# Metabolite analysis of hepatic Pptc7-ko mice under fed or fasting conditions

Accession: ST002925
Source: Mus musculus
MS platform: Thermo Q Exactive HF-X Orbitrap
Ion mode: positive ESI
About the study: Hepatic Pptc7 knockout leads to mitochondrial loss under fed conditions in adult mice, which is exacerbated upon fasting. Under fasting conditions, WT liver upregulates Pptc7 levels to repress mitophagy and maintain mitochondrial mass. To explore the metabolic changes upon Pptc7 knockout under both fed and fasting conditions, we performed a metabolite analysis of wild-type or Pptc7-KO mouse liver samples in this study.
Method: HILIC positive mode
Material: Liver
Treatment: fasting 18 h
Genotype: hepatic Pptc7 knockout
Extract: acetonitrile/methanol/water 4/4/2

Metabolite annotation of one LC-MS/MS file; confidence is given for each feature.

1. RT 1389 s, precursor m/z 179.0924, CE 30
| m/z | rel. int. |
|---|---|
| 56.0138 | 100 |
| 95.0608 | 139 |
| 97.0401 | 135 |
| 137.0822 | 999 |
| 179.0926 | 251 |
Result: Ion formula C8H11N4O+; adduct and structure open.
Peaks: m/z 56.0138 C2H2NO+; m/z 95.0608 C5H7N2+; m/z 97.0401 C4H5N2O+; m/z 137.0822 C6H9N4+; m/z 179.0926 C8H11N4O+ (precursor)

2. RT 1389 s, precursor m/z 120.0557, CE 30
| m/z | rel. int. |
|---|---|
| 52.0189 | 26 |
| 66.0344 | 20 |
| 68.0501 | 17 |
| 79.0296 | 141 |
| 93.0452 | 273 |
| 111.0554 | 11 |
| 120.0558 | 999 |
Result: Ion formula C6H6N3+; adduct and structure open.
Peaks: m/z 52.0189 C3H2N+; m/z 66.0344 C4H4N+; m/z 79.0296 C4H3N2+; m/z 93.0452 C5H5N2+; m/z 120.0558 C6H6N3+ (precursor)

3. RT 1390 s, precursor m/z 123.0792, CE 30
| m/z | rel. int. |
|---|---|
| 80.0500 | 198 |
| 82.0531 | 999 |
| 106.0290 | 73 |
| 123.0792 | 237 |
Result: No annotation.

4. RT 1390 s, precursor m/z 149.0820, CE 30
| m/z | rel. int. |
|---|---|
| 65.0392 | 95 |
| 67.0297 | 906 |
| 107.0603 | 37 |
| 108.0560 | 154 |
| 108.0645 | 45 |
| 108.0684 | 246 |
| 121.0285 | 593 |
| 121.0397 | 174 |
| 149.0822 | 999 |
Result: Ion formula C7H9N4+; adduct and structure open.
Peaks: m/z 65.0392 C5H5+; m/z 67.0297 C3H3N2+; m/z 107.0603 C6H7N2+; m/z 108.0560 C5H6N3+; m/z 108.0684 C6H8N2+•; m/z 149.0822 C7H9N4+ (precursor)
Chance of each structure for C7H8N4 [M+H]+: 0.40 (2,6-dimethylpyrimidin-4-yl)cyanamide, Cc1cc(NC#N)nc(C)n1; 0.08 5,7-dimethyl-[1,2,4]triazolo[1,5-a]pyrimidine, Cc1cc(C)n2ncnc2n1; 0.06 (4,6-Dimethylpyrimidin-2-yl)cyanamide, Cc1cc(C)nc(NC#N)n1; 0.46 none of these

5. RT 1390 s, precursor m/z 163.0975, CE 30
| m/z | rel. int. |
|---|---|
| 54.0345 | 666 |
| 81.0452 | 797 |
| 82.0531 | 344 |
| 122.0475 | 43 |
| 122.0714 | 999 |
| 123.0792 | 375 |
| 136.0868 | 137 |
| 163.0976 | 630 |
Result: Ion formula C8H11N4+; adduct and structure open.
Peaks: m/z 54.0345 C3H4N+; m/z 81.0452 C4H5N2+; m/z 122.0714 C6H8N3+; m/z 123.0792 C6H9N3+•; m/z 136.0868 C7H10N3+; m/z 163.0976 C8H11N4+ (precursor)

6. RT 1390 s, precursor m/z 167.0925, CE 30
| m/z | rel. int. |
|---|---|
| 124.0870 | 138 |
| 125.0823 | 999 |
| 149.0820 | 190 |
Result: Ion C7H11N4O+, likely [M+H]+ of C7H10N4O; structure open. Likely class: Organonitrogen compounds.
Peaks: m/z 124.0870 C6H10N3+; m/z 125.0823 C5H9N4+; m/z 149.0820 C7H9N4+
Chance of each structure for C7H10N4O [M+H]+: 0.06 CC(=O)Nc1nc(C)nc(C)n1 (in silico); 0.05 CC(=O)Nc1nnc(C)c(C)n1 (in silico); 0.04 N-[6-(methylamino)pyrimidin-4-yl]acetamide, CNc1cc(NC(C)=O)ncn1; 0.85 none of these

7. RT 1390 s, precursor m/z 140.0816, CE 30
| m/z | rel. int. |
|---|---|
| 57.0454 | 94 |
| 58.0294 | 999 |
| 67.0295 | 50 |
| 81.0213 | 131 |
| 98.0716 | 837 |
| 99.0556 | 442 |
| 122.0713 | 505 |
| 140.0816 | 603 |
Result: Ion formula C6H10N3O+; adduct and structure open.
Peaks: m/z 57.0454 C2H5N2+; m/z 58.0294 C2H4NO+; m/z 67.0295 C3H3N2+; m/z 81.0213 C4H3NO+•; m/z 98.0716 C4H8N3+; m/z 99.0556 C4H7N2O+; m/z 122.0713 C6H8N3+; m/z 140.0816 C6H10N3O+ (precursor)

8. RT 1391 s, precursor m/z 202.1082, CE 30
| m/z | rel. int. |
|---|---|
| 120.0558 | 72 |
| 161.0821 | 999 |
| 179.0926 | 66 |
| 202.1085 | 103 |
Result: Ion formula C10H12N5+; adduct and structure open.
Peaks: m/z 120.0558 C6H6N3+; m/z 161.0821 C8H9N4+; m/z 202.1085 C10H12N5+ (precursor)

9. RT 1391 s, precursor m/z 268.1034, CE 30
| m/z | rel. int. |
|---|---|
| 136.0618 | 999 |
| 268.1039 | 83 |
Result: C10H13N5O4, seen as [M+H]+; assigned to Adenosine, Nc1ncnc2c1ncn2C1OC(CO)C(O)C1O. Likely class: Purine nucleosides.
Peaks: m/z 136.0618 C5H6N5+ protonated adenine; m/z 268.1039 C10H14N5O4+ (precursor)
Chance of each structure for C10H13N5O4 [M+H]+: 0.90 Adenosine, Nc1ncnc2c1ncn2C1OC(CO)C(O)C1O; 0.10 none of these

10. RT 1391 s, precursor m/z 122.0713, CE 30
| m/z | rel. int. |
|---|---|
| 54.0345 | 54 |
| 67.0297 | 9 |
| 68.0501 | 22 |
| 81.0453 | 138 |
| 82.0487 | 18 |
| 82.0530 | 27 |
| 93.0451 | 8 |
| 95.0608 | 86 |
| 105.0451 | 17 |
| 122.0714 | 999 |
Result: Ion formula C6H8N3+; adduct and structure open.
Peaks: m/z 54.0345 C3H4N+; m/z 67.0297 C3H3N2+; m/z 68.0501 C4H6N+; m/z 81.0453 C4H5N2+; m/z 93.0451 C5H5N2+; m/z 95.0608 C5H7N2+; m/z 105.0451 C6H5N2+; m/z 122.0714 C6H8N3+ (precursor)

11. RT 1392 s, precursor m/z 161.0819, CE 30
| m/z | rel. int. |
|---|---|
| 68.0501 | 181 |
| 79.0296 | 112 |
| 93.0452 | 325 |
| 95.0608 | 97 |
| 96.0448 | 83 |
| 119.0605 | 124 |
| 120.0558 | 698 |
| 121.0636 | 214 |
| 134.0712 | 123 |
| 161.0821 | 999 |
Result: Ion formula C8H9N4+; adduct and structure open.
Peaks: m/z 68.0501 C4H6N+; m/z 79.0296 C4H3N2+; m/z 93.0452 C5H5N2+; m/z 95.0608 C5H7N2+; m/z 119.0605 C7H7N2+; m/z 120.0558 C6H6N3+; m/z 121.0636 C6H7N3+•; m/z 134.0712 C7H8N3+; m/z 161.0821 C8H9N4+ (precursor)

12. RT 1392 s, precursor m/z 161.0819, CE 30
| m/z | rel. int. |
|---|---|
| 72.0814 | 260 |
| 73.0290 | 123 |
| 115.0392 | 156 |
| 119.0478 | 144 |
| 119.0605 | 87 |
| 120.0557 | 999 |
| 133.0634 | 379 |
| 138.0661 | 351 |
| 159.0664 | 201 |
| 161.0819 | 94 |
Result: Ion formula C8H9N4+; adduct and structure open.
Peaks: m/z 119.0478 C6H5N3+•; m/z 119.0605 C7H7N2+; m/z 120.0557 C6H6N3+; m/z 133.0634 C7H7N3+•; m/z 161.0819 C8H9N4+ (precursor)

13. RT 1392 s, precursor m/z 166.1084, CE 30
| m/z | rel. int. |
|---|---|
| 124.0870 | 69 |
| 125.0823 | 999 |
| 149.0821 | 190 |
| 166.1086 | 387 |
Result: Ion formula C7H12N5+; adduct and structure open.
Peaks: m/z 124.0870 C6H10N3+; m/z 125.0823 C5H9N4+; m/z 149.0821 C7H9N4+; m/z 166.1086 C7H12N5+ (precursor)

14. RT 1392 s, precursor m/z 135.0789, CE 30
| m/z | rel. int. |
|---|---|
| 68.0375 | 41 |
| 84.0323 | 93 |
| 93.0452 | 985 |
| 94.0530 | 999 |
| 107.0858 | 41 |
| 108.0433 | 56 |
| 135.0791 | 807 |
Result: Unknown.

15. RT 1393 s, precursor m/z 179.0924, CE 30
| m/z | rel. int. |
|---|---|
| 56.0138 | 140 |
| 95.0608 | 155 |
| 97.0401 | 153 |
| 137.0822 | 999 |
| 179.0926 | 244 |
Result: Ion formula C8H11N4O+; adduct and structure open.
Peaks: m/z 56.0138 C2H2NO+; m/z 95.0608 C5H7N2+; m/z 97.0401 C4H5N2O+; m/z 137.0822 C6H9N4+; m/z 179.0926 C8H11N4O+ (precursor)

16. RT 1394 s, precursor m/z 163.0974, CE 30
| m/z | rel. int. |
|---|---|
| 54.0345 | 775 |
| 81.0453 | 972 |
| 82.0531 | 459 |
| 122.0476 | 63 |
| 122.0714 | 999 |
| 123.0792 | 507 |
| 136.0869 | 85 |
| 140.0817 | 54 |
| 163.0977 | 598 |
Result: Ion formula C8H11N4+; adduct and structure open.
Peaks: m/z 54.0345 C3H4N+; m/z 81.0453 C4H5N2+; m/z 122.0714 C6H8N3+; m/z 123.0792 C6H9N3+•; m/z 136.0869 C7H10N3+; m/z 163.0977 C8H11N4+ (precursor)

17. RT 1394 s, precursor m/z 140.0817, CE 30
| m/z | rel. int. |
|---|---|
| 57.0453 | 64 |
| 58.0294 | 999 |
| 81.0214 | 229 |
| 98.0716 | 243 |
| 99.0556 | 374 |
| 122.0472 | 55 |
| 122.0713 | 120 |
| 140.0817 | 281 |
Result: Ion formula C6H10N3O+; adduct and structure open.
Peaks: m/z 57.0453 C2H5N2+; m/z 58.0294 C2H4NO+; m/z 81.0214 C4H3NO+•; m/z 98.0716 C4H8N3+; m/z 99.0556 C4H7N2O+; m/z 122.0713 C6H8N3+; m/z 140.0817 C6H10N3O+ (precursor)

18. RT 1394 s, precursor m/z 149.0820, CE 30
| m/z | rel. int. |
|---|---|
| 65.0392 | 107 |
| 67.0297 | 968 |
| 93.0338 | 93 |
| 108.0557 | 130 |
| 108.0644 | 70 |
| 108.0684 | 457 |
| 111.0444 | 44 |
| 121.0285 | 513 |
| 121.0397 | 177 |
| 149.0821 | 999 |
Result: Ion formula C7H9N4+; adduct and structure open.
Peaks: m/z 65.0392 C5H5+; m/z 67.0297 C3H3N2+; m/z 108.0557 C5H6N3+; m/z 108.0684 C6H8N2+•; m/z 149.0821 C7H9N4+ (precursor)
Chance of each structure for C7H8N4 [M+H]+: 0.40 (2,6-dimethylpyrimidin-4-yl)cyanamide, Cc1cc(NC#N)nc(C)n1; 0.08 5,7-dimethyl-[1,2,4]triazolo[1,5-a]pyrimidine, Cc1cc(C)n2ncnc2n1; 0.06 (4,6-Dimethylpyrimidin-2-yl)cyanamide, Cc1cc(C)nc(NC#N)n1; 0.46 none of these

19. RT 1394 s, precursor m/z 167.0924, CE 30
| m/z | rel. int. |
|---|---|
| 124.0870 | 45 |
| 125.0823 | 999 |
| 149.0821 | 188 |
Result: Ion C7H11N4O+, likely [M+H]+ of C7H10N4O; structure open.
Peaks: m/z 124.0870 C6H10N3+; m/z 125.0823 C5H9N4+; m/z 149.0821 C7H9N4+

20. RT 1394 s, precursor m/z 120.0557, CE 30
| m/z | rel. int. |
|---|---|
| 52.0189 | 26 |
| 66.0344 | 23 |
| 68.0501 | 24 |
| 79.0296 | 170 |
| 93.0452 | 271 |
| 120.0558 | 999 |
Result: Ion formula C6H6N3+; adduct and structure open.
Peaks: m/z 52.0189 C3H2N+; m/z 66.0344 C4H4N+; m/z 79.0296 C4H3N2+; m/z 93.0452 C5H5N2+; m/z 120.0558 C6H6N3+ (precursor)

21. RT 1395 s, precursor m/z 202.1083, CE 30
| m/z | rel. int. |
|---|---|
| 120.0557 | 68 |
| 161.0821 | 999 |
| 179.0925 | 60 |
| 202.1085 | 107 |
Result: Ion formula C10H12N5+; adduct and structure open.
Peaks: m/z 120.0557 C6H6N3+; m/z 161.0821 C8H9N4+; m/z 202.1085 C10H12N5+ (precursor)

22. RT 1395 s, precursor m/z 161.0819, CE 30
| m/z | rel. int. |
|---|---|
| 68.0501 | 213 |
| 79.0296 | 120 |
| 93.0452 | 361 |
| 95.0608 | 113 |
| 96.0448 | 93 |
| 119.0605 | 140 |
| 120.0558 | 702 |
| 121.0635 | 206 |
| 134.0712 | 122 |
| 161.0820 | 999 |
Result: Ion formula C8H9N4+; adduct and structure open.
Peaks: m/z 68.0501 C4H6N+; m/z 79.0296 C4H3N2+; m/z 93.0452 C5H5N2+; m/z 95.0608 C5H7N2+; m/z 119.0605 C7H7N2+; m/z 120.0558 C6H6N3+; m/z 121.0635 C6H7N3+•; m/z 134.0712 C7H8N3+; m/z 161.0820 C8H9N4+ (precursor)

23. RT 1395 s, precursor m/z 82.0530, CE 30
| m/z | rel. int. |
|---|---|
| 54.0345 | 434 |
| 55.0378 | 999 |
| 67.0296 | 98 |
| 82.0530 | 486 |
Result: Unassigned.

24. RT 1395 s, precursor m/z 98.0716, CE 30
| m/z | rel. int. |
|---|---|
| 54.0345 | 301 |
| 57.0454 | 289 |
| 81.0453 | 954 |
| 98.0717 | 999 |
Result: Ion formula C4H8N3+; adduct and structure open.
Peaks: m/z 54.0345 C3H4N+; m/z 57.0454 C2H5N2+; m/z 81.0453 C4H5N2+; m/z 98.0717 C4H8N3+ (precursor)

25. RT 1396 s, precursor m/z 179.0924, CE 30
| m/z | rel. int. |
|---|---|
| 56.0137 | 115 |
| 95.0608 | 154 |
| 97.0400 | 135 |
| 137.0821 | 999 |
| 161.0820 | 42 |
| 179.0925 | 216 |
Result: Ion formula C8H11N4O+; adduct and structure open.
Peaks: m/z 56.0137 C2H2NO+; m/z 95.0608 C5H7N2+; m/z 97.0400 C4H5N2O+; m/z 137.0821 C6H9N4+; m/z 161.0820 C8H9N4+; m/z 179.0925 C8H11N4O+ (precursor)

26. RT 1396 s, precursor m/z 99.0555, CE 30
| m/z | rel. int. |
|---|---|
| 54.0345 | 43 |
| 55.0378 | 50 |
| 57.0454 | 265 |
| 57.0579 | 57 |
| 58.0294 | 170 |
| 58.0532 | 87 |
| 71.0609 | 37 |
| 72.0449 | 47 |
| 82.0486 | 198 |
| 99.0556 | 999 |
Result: Ion formula C4H7N2O+; adduct and structure open. May be an in-source fragment.
Peaks: m/z 54.0345 C3H4N+; m/z 57.0454 C2H5N2+; m/z 58.0294 C2H4NO+; m/z 71.0609 C3H7N2+; m/z 72.0449 C3H6NO+; m/z 99.0556 C4H7N2O+ (precursor)

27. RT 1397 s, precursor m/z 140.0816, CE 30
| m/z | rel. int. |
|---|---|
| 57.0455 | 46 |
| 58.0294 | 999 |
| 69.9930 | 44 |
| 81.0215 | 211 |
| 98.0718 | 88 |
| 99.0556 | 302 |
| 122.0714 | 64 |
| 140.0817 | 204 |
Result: Ion formula C6H10N3O+; adduct and structure open.
Peaks: m/z 57.0455 C2H5N2+; m/z 58.0294 C2H4NO+; m/z 81.0215 C4H3NO+•; m/z 98.0718 C4H8N3+; m/z 99.0556 C4H7N2O+; m/z 122.0714 C6H8N3+; m/z 140.0817 C6H10N3O+ (precursor)

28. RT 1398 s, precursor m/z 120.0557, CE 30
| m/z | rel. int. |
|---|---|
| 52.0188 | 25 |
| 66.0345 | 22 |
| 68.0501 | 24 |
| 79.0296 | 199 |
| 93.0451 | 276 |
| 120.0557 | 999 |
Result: Ion formula C6H6N3+; adduct and structure open.
Peaks: m/z 52.0188 C3H2N+; m/z 66.0345 C4H4N+; m/z 79.0296 C4H3N2+; m/z 93.0451 C5H5N2+; m/z 120.0557 C6H6N3+ (precursor)

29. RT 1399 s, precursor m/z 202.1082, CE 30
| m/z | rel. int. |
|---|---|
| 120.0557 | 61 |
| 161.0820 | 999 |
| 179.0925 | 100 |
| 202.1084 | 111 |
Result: Ion formula C10H12N5+; adduct and structure open.
Peaks: m/z 120.0557 C6H6N3+; m/z 161.0820 C8H9N4+; m/z 202.1084 C10H12N5+ (precursor)

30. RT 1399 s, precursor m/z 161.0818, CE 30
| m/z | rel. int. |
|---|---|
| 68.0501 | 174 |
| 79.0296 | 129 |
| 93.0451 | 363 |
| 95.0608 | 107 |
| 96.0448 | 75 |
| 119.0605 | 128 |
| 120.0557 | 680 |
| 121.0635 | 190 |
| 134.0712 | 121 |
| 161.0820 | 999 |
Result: Ion formula C8H9N4+; adduct and structure open.
Peaks: m/z 68.0501 C4H6N+; m/z 79.0296 C4H3N2+; m/z 93.0451 C5H5N2+; m/z 95.0608 C5H7N2+; m/z 119.0605 C7H7N2+; m/z 120.0557 C6H6N3+; m/z 121.0635 C6H7N3+•; m/z 134.0712 C7H8N3+; m/z 161.0820 C8H9N4+ (precursor)
